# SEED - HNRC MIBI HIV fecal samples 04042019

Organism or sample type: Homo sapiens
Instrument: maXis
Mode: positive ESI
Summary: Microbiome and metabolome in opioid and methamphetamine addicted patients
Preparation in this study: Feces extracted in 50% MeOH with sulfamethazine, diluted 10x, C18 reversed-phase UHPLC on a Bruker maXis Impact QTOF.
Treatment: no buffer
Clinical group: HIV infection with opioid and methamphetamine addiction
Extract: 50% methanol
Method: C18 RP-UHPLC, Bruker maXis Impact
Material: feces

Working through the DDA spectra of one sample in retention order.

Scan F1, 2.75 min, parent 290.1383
• 82.065 [5] [C5H8N+]
• 105.033 [28] [C7H5O+ benzoyl]
• 119.049 [6] [C8H7O+ (C8H13NO3 lost)]
• 124.112 [4] [C8H14N+ (C8H6O4 lost)]
• 150.091 [12] [C9H12NO+ (C7H8O3 lost)]
• 168.102 [100] [C9H14NO2+ (*C1CC2CCC(C1C(=O)O)N2C)]
• 169.105 [8]
• 272.128 [5] [C16H18NO3+ (H2O lost)]
• 290.138 [13] [C16H20NO4+ (precursor)]
Assignment: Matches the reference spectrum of Benzoylecgonine. Formula C16H19NO4, ion [M+H]+, structure CN1C2CCC1C(C(=O)O)C(OC(=O)c1ccccc1)C2. A positional isomer or stereoisomer could give the same spectrum.

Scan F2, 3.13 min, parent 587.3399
• 72.080 [15] [C4H10N+]
• 84.045 [17] [C4H6NO+]
• 101.070 [80] [C4H9N2O+]
• 118.086 [20] [C5H12NO2+]
• 129.066 [10] [C5H9N2O2+]
• 136.073 [9]
• 183.113 [46] [C9H15N2O2+]
• 196.146 [14]
• 197.126 [24] [C8H15N5O+•]
• 201.123 [69] [C9H17N2O3+]
• 202.125 [12]
• 211.107 [50] [C10H15N2O3+]
• 214.155 [36] [C10H20N3O2+]
• 224.140 [11] [C11H18N3O2+]
• 228.134 [40] [C10H18N3O3+]
• 229.117 [26] [C8H15N5O3+•]
• 231.169 [23] [C11H23N2O3+]
• 242.150 [14] [C11H20N3O3+]
• 329.182 [8] [C14H25N4O5+]
• 339.167 [67]
• 340.168 [25]
• 341.219 [25] [C18H31NO5+•]
• 342.208 [12]
• 357.176 [100] [C15H25N4O6+]
• 358.180 [13]
• 359.226 [12]
• 369.218 [10]
• 470.258 [18] [C21H36N5O7+ (C5H11NO2 lost)]
Assignment: Ion C26H47N6O9+, likely [M+H]+ of C26H46N6O9; structure open. Likely class: Carboxylic acids and derivatives.

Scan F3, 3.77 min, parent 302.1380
• 91.054 [5] [C7H7+]
• 103.053 [17] [C8H7+ (C9H13NO4 lost)]
• 108.081 [23] [C7H10N+ (C10H10O4 lost)]
• 109.084 [5]
• 110.068 [4]
• 131.049 [45] [C9H7O+ (C8H13NO3 lost)]
• 132.053 [10]
• 136.075 [100] [C8H10NO+ (C9H10O3 lost)]
• 137.080 [7]
• 139.049 [5]
• 148.077 [5]
• 154.086 [36] [C8H12NO2+ (C9H8O2 lost)]
• 172.097 [39] [C8H14NO3+ (C9H6O lost)]
• 207.051 [5]
Assignment: Ion formula C17H20NO4+; adduct and structure open.

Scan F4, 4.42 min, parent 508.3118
• 89.060 [12] [C4H9O2+]
• 91.057 [11]
• 93.069 [24] [C7H9+]
• 103.054 [23] [C8H7+]
• 121.064 [100] [C8H9O+]
• 122.069 [22]
• 133.084 [40]
• 147.081 [17] [C10H11O+]
• 165.090 [52] [C10H13O2+]
• 166.092 [11]
• 177.113 [11]
• 209.119 [28] [C15H15N+•]
Assignment: Ion formula C24H46NO10+; adduct and structure open.

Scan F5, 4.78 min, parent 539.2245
• 185.098 [1]
• 435.215 [1]
• 461.188 [3]
• 462.191 [1]
• 479.204 [21] [C26H32NaO7+ (C2H4O2 lost)]
• 480.209 [5]
• 481.204 [1]
• 497.206 [1]
• 521.211 [5]
• 522.215 [1]
• 539.225 [100] [C28H36NaO9+ (precursor)]
Assignment: Ion C28H36NaO9+, likely [M+Na]+ of C28H36O9; structure open.

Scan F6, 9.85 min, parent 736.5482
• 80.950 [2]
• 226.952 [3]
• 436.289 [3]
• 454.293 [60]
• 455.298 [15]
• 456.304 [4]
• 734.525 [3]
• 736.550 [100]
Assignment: Ion C44H75NNaO6+, likely [M+Na]+ of C44H75NO6; structure open. Likely class: Steroids and steroid derivatives.
Chance of each structure for C44H75NO6 [M+Na]+: 0.08 CCCCCCCCC=CCCCCCCCC(=O)OC1CCC2(C)C(CCC3C2CC(O)C2(C)C(C(C)CCC(=O)NCC(=O)O)CCC32)C1 (in silico); 0.05 CCCCCCCCC=CCCCCCCCC(=O)OC1CC2C(CCC3CC(O)CCC32C)C2CCC(C(C)CCC(=O)NCC(=O)O)C12C (in silico); 0.03 CCCCCCCCC=CCCCCCCCC(=O)OC1CC2CC(O)CCC2(C)C2CCC3(C)C(C(C)CCC(=O)NCC(=O)O)CCC3C12 (in silico); 0.84 other

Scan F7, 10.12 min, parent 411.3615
• 81.068 [8]
• 83.049 [6] [C5H7O+]
• 97.065 [48] [C6H9O+]
• 109.065 [100] [C7H9O+]
• 110.068 [9]
• 121.065 [5] [C8H9O+]
• 121.101 [7] [C9H13+]
• 123.080 [16] [C8H11O+]
• 123.116 [7] [C9H15+]
• 135.116 [6] [C10H15+]
• 137.133 [6]
• 145.100 [6]
• 161.132 [7] [C12H17+]
• 175.118 [5]
• 187.150 [8]
• 213.159 [7]
• 299.237 [7] [C21H31O+ (C8H16 lost)]
• 313.252 [8] [C22H33O+ (C7H14 lost)]
• 393.360 [5]
• 411.364 [27] [C29H47O+ (precursor)]
Assignment: Ion C29H47O+, likely [M+H]+ of C29H46O; structure open. Likely class: Steroids and steroid derivatives.
Chance of each structure for C29H46O [M+H]+: 0.21 Stigmasta-4,22-dien-3-one, CCC(C=CC(C)C1CCC2C3CCC4=CC(=O)CCC4(C)C3CCC12C)C(C)C; 0.03 C=C(CCC(C)C1CCC2C3CCC4=CC(=O)CCC4(C)C3CCC12C)C(C)CC; 0.76 other

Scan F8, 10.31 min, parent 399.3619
• 95.086 [14] [C7H11+]
• 97.065 [67] [C6H9O+]
• 105.068 [7]
• 109.064 [100] [C7H9O+]
• 109.101 [10] [C8H13+]
• 110.069 [6]
• 123.081 [19] [C8H11O+]
• 135.115 [7]
• 147.118 [10]
• 149.133 [8]
• 161.132 [7] [C12H17+]
• 163.113 [12]
• 163.146 [8]
• 171.112 [6]
• 173.130 [10]
• 177.129 [9]
• 184.886 [6]
• 191.145 [7]
• 199.147 [5]
• 217.159 [8]
• 255.211 [6] [C19H27+ (C9H20O lost)]
• 381.352 [8] [C28H45+ (H2O lost)]
• 399.362 [64] [C28H47O+ (precursor)]
Assignment: Ion C28H47O+, likely [M+H]+ of C28H46O; structure open. Likely class: Steroids and steroid derivatives.
Chance of each structure for C28H46O [M+H]+: 0.48 campest-4-en-3-one, CC(C)C(C)CCC(C)C1CCC2C3CCC4=CC(=O)CCC4(C)C3CCC12C; 0.10 CCC(C)CCCC(C)C1CCC2C3CCC4=CC(=O)CCC4(C)C3CCC12C; 0.04 CCC(CCCC1CCC2C3CCC4=CC(=O)CCC4(C)C3CCC12C)C(C)C; 0.04 CC(C)CCCC(C)C1CCC2C3C(C)CC4=CC(=O)CCC4(C)C3CCC12C; 0.04 CC(C)CCCC(C)C1CCC2C3CC(C)C4=CC(=O)CCC4(C)C3CCC12C; 0.30 other
